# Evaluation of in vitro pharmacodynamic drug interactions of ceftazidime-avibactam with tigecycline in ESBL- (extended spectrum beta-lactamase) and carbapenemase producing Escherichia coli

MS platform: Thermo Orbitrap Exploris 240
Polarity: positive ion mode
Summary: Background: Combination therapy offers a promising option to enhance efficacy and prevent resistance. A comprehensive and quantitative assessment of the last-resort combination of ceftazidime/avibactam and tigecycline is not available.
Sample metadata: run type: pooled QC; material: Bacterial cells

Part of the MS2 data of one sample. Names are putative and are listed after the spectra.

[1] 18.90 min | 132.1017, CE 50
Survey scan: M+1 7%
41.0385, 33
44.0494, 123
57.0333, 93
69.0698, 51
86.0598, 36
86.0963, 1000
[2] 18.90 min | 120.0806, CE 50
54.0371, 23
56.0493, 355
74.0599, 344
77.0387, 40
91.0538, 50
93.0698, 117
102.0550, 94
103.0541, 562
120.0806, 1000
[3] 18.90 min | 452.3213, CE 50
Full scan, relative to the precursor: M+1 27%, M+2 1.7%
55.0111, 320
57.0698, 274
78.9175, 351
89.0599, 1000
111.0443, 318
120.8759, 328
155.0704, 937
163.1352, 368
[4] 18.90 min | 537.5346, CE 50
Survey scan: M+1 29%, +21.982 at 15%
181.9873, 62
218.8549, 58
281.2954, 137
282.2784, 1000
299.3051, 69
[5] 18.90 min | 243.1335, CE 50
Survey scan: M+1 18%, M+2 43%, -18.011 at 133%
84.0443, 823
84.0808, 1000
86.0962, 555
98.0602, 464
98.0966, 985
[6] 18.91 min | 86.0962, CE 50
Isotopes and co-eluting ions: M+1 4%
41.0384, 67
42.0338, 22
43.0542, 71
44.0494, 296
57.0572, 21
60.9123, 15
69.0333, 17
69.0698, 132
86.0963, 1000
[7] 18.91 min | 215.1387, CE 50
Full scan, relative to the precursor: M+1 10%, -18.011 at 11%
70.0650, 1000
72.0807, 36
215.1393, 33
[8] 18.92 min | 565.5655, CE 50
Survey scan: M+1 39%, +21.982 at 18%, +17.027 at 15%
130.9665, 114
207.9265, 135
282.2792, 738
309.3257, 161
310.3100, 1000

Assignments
1 (132.1017): C6H13NO2, [M+H]+: Leucine or an isomer (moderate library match). C(=O)(O)C(N)CC(C)C The isomer Norleucine (CCCCC(N)C(=O)O) fits about as well.
Annotated peaks: 41.0385 = C3H5+ loss of C3H9NO2; 44.0494 = C2H6N+ loss of C4H8O2; 69.0698 = C5H9+ loss of CH5NO2; 86.0963 = C5H12N+ loss of CH2O2
2 (120.0806): Ion formula C8H10N+; adduct and structure open. May be an in-source fragment.
Annotated peaks: 56.0493 = C3H6N+ loss of C5H4; 77.0387 = C6H5+ loss of C2H5N; 91.0538 = C7H7+ loss of CH3N; 93.0698 = C7H9+ loss of HCN; 103.0541 = C8H7+ loss of NH3; 120.0806 = precursor
3 (452.3213): Ion formula C22H46NO8+; adduct and structure open. Confidence 0.99.
Annotated peaks: 57.0698 = C4H9+; 89.0599 = C4H9O2+; 111.0443 = C6H7O2+; 155.0704 = C8H11O3+; 163.1352 = C11H17N+•
4 (537.5346): Likely formula C34H68N2O2 ([M+H]+, ion C34H69N2O2+). Class: Fatty Acyls. Confidence 0.99.
Structure candidates for C34H68N2O2 [M+H]+, most likely first: N-[2-(hexadecanoylamino)ethyl]hexadecanamide, CCCCCCCCCCCCCCCC(=O)NCCNC(=O)CCCCCCCCCCCCCCC (59%); not listed (41%)
Annotated peaks: 281.2954 = C18H37N2+; 282.2784 = C18H36NO+; 299.3051 = C18H39N2O+
5 (243.1335): Ion formula C11H19N2O4+; adduct and structure open. Confidence 0.99.
Annotated peaks: 84.0443 = C4H6NO+; 84.0808 = C5H10N+; 86.0962 = C5H12N+; 98.0602 = C5H8NO+; 98.0966 = C6H12N+
6 (86.0962): Ion formula C5H12N+; adduct and structure open.
Annotated peaks: 41.0384 = C3H5+ loss of C2H7N; 42.0338 = C2H4N+ loss of C3H8; 43.0542 = C3H7+ loss of C2H5N; 44.0494 = C2H6N+ loss of C3H6; 69.0698 = C5H9+ loss of NH3; 86.0963 = precursor
7 (215.1387): Likely formula C10H18N2O3 ([M+H]+, ion C10H19N2O3+). Class: Carboxylic acids and derivatives. Confidence 0.99.
Structure candidates for C10H18N2O3 [M+H]+, most likely first: H-Pro-Val-OH, CC(C)C(NC(=O)C1CCCN1)C(=O)O (41%); not listed (59%)
Annotated peaks: 70.0650 = C4H8N+; 215.1393 = precursor
8 (565.5655): Ion formula C36H73N2O2+; adduct and structure open.
Structure candidates for C36H72N2O2 [M+H]+, most likely first: N-[2-(hexadecanoylamino)ethyl]octadecanamide, CCCCCCCCCCCCCCCCCC(=O)NCCNC(=O)CCCCCCCCCCCCCCC (37%); N-[4-(hexadecanoylamino)butyl]hexadecanamide, CCCCCCCCCCCCCCCC(=O)NCCCCNC(=O)CCCCCCCCCCCCCCC (6%); not listed (57%)
Annotated peaks: 282.2792 = C18H36NO+; 309.3257 = C20H41N2+; 310.3100 = C20H40NO+
